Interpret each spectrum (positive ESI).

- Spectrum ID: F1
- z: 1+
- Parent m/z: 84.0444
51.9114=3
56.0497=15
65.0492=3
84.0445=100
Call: Ion C4H6NO+, likely [M+H]+ of C4H5NO; structure open. Estimated probability 0.90. Retention time: 693 s.
Peak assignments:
- 84.0445 C4H6NO+ (precursor)
- 56.0497 C3H6N+ (loss of CO)

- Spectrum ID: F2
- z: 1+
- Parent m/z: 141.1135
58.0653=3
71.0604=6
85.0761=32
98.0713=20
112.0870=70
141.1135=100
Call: Putatively Methenamine (C6H12N4, [M+H]+): C1N2CN3CN1CN(C2)C3. Compound class: Triazinanes. Retention time: 694 s.
Peak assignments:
- 141.1135 C6H13N4+ (precursor)
- 112.0870 C5H10N3+ (loss of CH3N)
- 98.0713 C4H8N3+ (loss of C2H5N)
- 85.0761 C4H9N2+ (loss of C2H4N2)
- 71.0604 C3H7N2+ (loss of C3H6N2)
- 58.0653 C3H8N+ (loss of C3H5N3)

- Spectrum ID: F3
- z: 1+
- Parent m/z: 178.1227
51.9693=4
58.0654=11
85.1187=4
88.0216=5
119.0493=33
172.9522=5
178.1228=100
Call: Ion formula C11H16NO+; adduct and structure open. Estimated probability 1.00. Retention time: 696 s.
Candidates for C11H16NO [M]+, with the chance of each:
- (3-formylphenyl)methyl-trimethylazanium, C[N+](C)(C)Cc1cccc(C=O)c1: 0.17
- (2-formylphenyl)methyl-trimethylazanium, C[N+](C)(C)Cc1ccccc1C=O: 0.17
- trimethyl(phenacyl)azanium, C[N+](C)(C)CC(=O)c1ccccc1: 0.16
- (4-formylphenyl)methyl-trimethylazanium, C[N+](C)(C)Cc1ccc(C=O)cc1: 0.04
- something else: 0.46
Peak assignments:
- 178.1228 C11H16NO+ (precursor)
- 119.0493 C8H7O+ (loss of C3H9N)
- 58.0654 C3H8N+

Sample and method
Organism: Komagataella phaffii
Instrument: Q Exactive HF
Method: HILIC BEH Amide, positive mode, ddMS2, Q Exactive HF
Carbon isotope: 12C (unlabelled)
Title: Komagataella phaffii metabolites BEH Amide 10mM HCOONH4 15min
Tags: yeast, HILIC, metabolites
MassIVE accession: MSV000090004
